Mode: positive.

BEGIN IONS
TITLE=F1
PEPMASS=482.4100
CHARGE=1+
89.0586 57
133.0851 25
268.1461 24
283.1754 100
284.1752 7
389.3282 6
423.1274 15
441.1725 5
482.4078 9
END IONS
C25H56NO7+; most likely C25H52O7 as [M+NH4]+. No structure assigned. Likely class: Organooxygen compounds. Confidence 0.95. Observed at 8.9 min.
Fragment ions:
283.1754 C12H27O7+
389.3282 C22H45O5+
482.4078 C25H56NO7+ precursor
Chance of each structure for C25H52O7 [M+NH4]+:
CCCCCCCCCCCCCOCCOCCOCCOCCOCCOCCO, p=0.25
CCCCCCCCCCCC(C)OCCOCCOCCOCCOCCOCCO (in silico), p=0.05
something else, p=0.70

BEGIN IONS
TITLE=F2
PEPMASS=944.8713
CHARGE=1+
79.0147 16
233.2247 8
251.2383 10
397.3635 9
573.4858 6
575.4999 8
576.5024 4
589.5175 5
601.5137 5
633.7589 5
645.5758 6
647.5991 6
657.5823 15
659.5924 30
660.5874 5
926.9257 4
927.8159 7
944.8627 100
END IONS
[M+NH4]+ of TG 57:3, C60H110O6 (rule-based lipid annotation). Only the total of carbons and double bonds is known. Observed at 8.2 min.
Fragment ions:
233.2247 C17H29+
251.2383 C17H31O+
573.4858 C37H65O4+
575.4999 C37H67O4+
589.5175 C38H69O4+
647.5991 C42H79O4+
657.5823 C43H77O4+
659.5924 C43H79O4+
660.5874 C42H78NO4+
944.8627 C60H114NO6+ precursor

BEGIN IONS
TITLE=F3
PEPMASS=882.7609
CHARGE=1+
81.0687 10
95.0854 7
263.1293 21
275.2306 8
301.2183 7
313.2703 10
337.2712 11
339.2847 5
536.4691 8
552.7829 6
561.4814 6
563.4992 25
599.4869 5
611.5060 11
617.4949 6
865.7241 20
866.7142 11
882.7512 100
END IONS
Composition C56H100NO6+; not identified further. Confidence 1.00. Observed at 7.7 min.
Fragment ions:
81.0687 C6H9+
95.0854 C7H11+
263.1293 C15H19O4+
337.2712 C21H37O3+
536.4691 C33H62NO4+
563.4992 C36H67O4+
599.4869 C38H65NO4+•
611.5060 C40H67O4+
865.7241 C56H97O6+
882.7512 C56H100NO6+ precursor

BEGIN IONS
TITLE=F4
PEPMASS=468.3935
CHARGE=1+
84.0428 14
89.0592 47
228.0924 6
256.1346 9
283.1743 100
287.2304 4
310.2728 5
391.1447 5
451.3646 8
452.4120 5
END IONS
C24H54NO7+; most likely C24H50O7 as [M+NH4]+. No structure assigned. Confidence 0.90. Observed at 11.2 min.
Fragment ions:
283.1743 C12H27O7+
451.3646 C24H51O7+
Chance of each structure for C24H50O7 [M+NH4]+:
Hexaethylene glycol monododecyl ether, CCCCCCCCCCCCOCCOCCOCCOCCOCCOCCO, p=0.25
CCCCCCCCCCC(C)OCCOCCOCCOCCOCCOCCO (in silico), p=0.04
CCCCCCCC(CCCC)OCCOCCOCCOCCOCCOCCO, p=0.03
something else, p=0.68

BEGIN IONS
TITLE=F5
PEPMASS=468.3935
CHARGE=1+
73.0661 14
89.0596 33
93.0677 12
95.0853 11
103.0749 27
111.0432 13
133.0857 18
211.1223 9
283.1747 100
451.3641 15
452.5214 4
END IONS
C24H54NO7+; most likely C24H50O7 as [M+NH4]+. No structure assigned. Likely class: Organooxygen compounds. Confidence 0.92. Observed at 10.3 min.
Fragment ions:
95.0853 C7H11+
103.0749 C5H11O2+
111.0432 C6H7O2+
283.1747 C12H27O7+
451.3641 C24H51O7+
Chance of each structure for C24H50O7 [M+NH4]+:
Hexaethylene glycol monododecyl ether, CCCCCCCCCCCCOCCOCCOCCOCCOCCOCCO, p=0.26
CCCCCCCCCCC(C)OCCOCCOCCOCCOCCOCCO (in silico), p=0.04
CCCCCCCC(CCCC)OCCOCCOCCOCCOCCOCCO, p=0.03
something else, p=0.67

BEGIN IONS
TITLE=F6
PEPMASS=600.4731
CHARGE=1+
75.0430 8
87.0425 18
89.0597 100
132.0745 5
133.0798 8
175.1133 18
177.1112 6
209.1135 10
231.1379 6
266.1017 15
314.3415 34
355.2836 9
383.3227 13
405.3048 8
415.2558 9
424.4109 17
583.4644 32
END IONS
Composition C30H66NO10+; not identified further. Likely class: Organooxygen compounds. Confidence 1.00. Observed at 9.3 min.
Fragment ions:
75.0430 C3H7O2+
89.0597 C4H9O2+
177.1112 C8H17O4+
231.1379 C15H19O2+
314.3415 C20H44NO+
415.2558 C18H39O10+

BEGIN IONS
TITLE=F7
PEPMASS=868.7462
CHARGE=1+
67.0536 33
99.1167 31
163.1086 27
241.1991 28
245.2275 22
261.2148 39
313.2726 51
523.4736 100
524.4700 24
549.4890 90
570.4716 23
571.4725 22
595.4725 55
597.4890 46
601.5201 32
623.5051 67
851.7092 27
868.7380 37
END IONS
Composition C55H98NO6+; not identified further. Confidence 0.98. Observed at 7.7 min.
Fragment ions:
67.0536 C5H7+
99.1167 C7H15+
245.2275 C18H29+
313.2726 C19H37O3+
523.4736 C33H63O4+
524.4700 C32H62NO4+
549.4890 C35H65O4+
570.4716 C33H64NO6+
571.4725 C37H63O4+
595.4725 C39H63O4+
597.4890 C39H65O4+
601.5201 C39H69O4+
623.5051 C41H67O4+
851.7092 C55H95O6+
868.7380 C55H98NO6+ precursor

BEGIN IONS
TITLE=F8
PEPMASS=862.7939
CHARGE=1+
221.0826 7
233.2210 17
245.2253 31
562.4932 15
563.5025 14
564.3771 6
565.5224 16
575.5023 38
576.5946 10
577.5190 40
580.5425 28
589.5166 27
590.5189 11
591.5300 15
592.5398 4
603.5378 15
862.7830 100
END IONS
triacylglycerol; TG 51:2; C54H100O6; [M+NH4]+. Observed at 8.0 min.
Fragment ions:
245.2253 C18H29+
562.4932 C36H66O4+•
563.5025 C36H67O4+
575.5023 C37H67O4+
577.5190 C37H69O4+
589.5166 C38H69O4+
603.5378 C39H71O4+
862.7830 C54H104NO6+ precursor

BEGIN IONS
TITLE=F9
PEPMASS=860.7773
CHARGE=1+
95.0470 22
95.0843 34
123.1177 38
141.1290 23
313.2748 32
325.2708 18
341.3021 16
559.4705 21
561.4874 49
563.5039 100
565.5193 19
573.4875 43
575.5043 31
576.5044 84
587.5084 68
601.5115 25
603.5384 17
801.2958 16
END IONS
Composition C54H102NO6+; not identified further. Confidence 0.98. Observed at 7.9 min.
Fragment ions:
123.1177 C9H15+
313.2748 C19H37O3+
559.4705 C36H63O4+
561.4874 C36H65O4+
563.5039 C36H67O4+
565.5193 C36H69O4+
573.4875 C37H65O4+
575.5043 C37H67O4+

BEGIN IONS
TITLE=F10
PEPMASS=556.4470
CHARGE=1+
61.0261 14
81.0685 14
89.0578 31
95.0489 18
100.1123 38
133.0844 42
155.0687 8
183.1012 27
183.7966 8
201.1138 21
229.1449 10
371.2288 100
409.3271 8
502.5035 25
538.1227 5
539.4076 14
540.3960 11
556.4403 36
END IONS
Composition C28H62NO9+; not identified further. Confidence 0.96. Observed at 11.3 min.
Fragment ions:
95.0489 C6H7O+
183.1012 C10H15O3+
201.1138 C13H15NO+•
229.1449 C15H19NO+•
371.2288 C16H35O9+
556.4403 C28H62NO9+ precursor

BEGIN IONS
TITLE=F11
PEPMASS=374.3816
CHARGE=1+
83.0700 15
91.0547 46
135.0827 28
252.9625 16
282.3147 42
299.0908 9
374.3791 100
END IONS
Composition C26H48N+; not identified further. Confidence 0.96. Observed at 9.7 min.
Fragment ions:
91.0547 C7H7+
282.3147 C19H40N+
374.3791 C26H48N+ precursor
Chance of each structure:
benzyl-heptadecyl-dimethylazanium, CCCCCCCCCCCCCCCCC[N+](C)(C)Cc1ccccc1 as [M]+, p=0.43
benzyl-methyl-di(nonyl)azanium, CCCCCCCCC[N+](C)(CCCCCCCCC)Cc1ccccc1 as [M]+, p=0.08
benzyl-ethyl-hexadecyl-methylazanium, CCCCCCCCCCCCCCCC[N+](C)(CC)Cc1ccccc1 as [M]+, p=0.05
benzyl-decyl-methyl-octylazanium, CCCCCCCCCC[N+](C)(CCCCCCCC)Cc1ccccc1 as [M]+, p=0.04
N-benzylnonadecan-1-amine, CCCCCCCCCCCCCCCCCCCNCc1ccccc1 as [M+H]+ (in silico), p=0.03
something else, p=0.37

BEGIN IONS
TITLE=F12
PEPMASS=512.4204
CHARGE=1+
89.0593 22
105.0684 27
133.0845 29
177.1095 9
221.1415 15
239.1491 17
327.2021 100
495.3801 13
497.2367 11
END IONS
C26H58NO8+; most likely C26H54O8 as [M+NH4]+. No structure assigned. Confidence 0.95. Observed at 11.9 min.
Fragment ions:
89.0593 C4H9O2+
221.1415 C13H19NO2+•
239.1491 C10H23O6+
327.2021 C14H31O8+
Chance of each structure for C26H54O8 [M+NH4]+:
Dodecylheptaglycol, CCCCCCCCCCCCOCCOCCOCCOCCOCCOCCOCCO, p=0.17
CCCCCCCCCCC(C)OCCOCCOCCOCCOCCOCCOCCO (in silico), p=0.07
CCCCCCCC(CCCC)OCCOCCOCCOCCOCCOCCOCCO, p=0.06
something else, p=0.70

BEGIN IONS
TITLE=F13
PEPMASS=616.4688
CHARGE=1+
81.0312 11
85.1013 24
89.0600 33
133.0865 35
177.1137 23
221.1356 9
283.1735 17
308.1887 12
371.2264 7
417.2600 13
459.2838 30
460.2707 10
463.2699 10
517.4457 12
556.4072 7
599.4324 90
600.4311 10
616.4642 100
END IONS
Composition C30H66NO11+; not identified further. Confidence 0.98. Observed at 10.1 min.
Fragment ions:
85.1013 C6H13+
89.0600 C4H9O2+
133.0865 C6H13O3+
177.1137 C11H15NO+•
283.1735 C12H27O7+
371.2264 C16H35O9+
556.4072 C27H58NO10+
599.4324 C30H63O11+
600.4311 C29H62NO11+
616.4642 C30H66NO11+ precursor

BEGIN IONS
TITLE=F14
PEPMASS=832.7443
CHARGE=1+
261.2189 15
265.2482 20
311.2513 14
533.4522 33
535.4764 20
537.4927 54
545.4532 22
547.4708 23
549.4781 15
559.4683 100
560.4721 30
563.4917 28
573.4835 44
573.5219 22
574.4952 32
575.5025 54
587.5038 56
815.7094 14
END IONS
Composition C52H98NO6+; not identified further. Confidence 0.97. Observed at 7.8 min.
Fragment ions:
533.4522 C34H61O4+
545.4532 C35H61O4+
547.4708 C35H63O4+
549.4781 C34H63NO4+•
559.4683 C36H63O4+
563.4917 C35H65NO4+•
573.4835 C37H65O4+
573.5219 C38H69O3+
574.4952 C37H66O4+•
575.5025 C37H67O4+
587.5038 C38H67O4+
815.7094 C52H95O6+

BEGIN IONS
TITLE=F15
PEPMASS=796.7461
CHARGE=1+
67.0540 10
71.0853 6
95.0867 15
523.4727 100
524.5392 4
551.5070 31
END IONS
Level 3: TG 46:0 | C49H94O6 | [M+NH4]+. Observed at 7.9 min.
Fragment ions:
67.0540 C5H7+
71.0853 C5H11+
523.4727 C33H63O4+
524.5392 C34H70NO2+

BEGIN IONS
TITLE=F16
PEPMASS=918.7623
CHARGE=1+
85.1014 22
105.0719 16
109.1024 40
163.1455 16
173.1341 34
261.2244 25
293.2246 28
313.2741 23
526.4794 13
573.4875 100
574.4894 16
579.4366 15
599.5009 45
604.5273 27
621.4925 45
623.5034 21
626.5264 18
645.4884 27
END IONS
Composition C59H100NO6+; not identified further. Confidence 0.97. Observed at 7.7 min.
Fragment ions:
85.1014 C6H13+
293.2246 C22H29+
313.2741 C19H37O3+
526.4794 C32H64NO4+
573.4875 C37H65O4+
579.4366 C38H59O4+
599.5009 C39H67O4+
604.5273 C38H70NO4+
621.4925 C37H67NO6+•
623.5034 C41H67O4+
626.5264 C44H68NO+
645.4884 C43H65O4+

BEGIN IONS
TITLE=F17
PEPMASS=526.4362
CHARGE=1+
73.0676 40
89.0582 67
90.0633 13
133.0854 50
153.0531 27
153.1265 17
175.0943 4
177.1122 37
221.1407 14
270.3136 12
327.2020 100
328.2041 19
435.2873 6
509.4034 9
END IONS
C27H60NO8+; most likely C27H56O8 as [M+NH4]+. No structure assigned. Confidence 0.93. Observed at 10.7 min.
Fragment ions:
153.1265 C10H17O+
270.3136 C18H40N+
327.2020 C14H31O8+
509.4034 C27H57O8+
Chance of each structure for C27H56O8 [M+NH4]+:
CCCCCCCCCCCC(C)OCCOCCOCCOCCOCCOCCOCCO (in silico), p=0.07
CCCCCCCCCCCCCOCCOCCOCCOCCOCCOCCOCCO, p=0.07
something else, p=0.86

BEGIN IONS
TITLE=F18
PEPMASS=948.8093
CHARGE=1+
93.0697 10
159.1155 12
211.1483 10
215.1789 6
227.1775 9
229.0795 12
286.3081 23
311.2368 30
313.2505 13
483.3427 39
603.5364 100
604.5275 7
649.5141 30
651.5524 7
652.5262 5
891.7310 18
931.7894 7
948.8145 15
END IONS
Level 3: TG 58:8 | C61H102O6 | [M+NH4]+. Observed at 7.9 min.
Fragment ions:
93.0697 C7H9+
211.1483 C16H19+
215.1789 C16H23+
311.2368 C22H31O+
313.2505 C22H33O+
603.5364 C39H71O4+
604.5275 C38H70NO4+
649.5141 C43H69O4+
651.5524 C40H75O6+
652.5262 C42H70NO4+
891.7310 C57H97NO6+•

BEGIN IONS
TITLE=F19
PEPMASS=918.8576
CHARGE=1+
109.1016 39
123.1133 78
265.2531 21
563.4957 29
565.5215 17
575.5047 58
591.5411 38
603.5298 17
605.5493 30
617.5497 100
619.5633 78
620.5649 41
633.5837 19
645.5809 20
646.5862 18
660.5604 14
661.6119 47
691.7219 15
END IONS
[M+NH4]+ of TG 55:2, C58H108O6 (rule-based lipid annotation). Observed at 8.2 min.
Fragment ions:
109.1016 C8H13+
265.2531 C18H33O+
565.5215 C36H69O4+
575.5047 C37H67O4+
605.5493 C39H73O4+
617.5497 C40H73O4+
619.5633 C40H75O4+
633.5837 C41H77O4+
645.5809 C42H77O4+
646.5862 C42H78O4+•
661.6119 C43H81O4+

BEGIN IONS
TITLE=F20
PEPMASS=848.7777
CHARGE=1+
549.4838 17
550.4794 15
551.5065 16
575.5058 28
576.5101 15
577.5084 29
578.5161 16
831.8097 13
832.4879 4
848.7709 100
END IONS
Composition C53H102NO6+; not identified further. Confidence 1.00. Observed at 8.0 min.
Fragment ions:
549.4838 C35H65O4+
550.4794 C34H64NO4+
551.5065 C35H67O4+
575.5058 C37H67O4+
576.5101 C37H68O4+•
577.5084 C36H67NO4+•
578.5161 C36H68NO4+
848.7709 C53H102NO6+ precursor

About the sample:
Acquired on: 6560 Q-TOF LC/MS
Study design: Untargeted LC-HRMS lipidomics platform applied to zebrafish liver tissue.
Run type: pooled QC
Data set: Lipidomics of zebrafish liver tissues
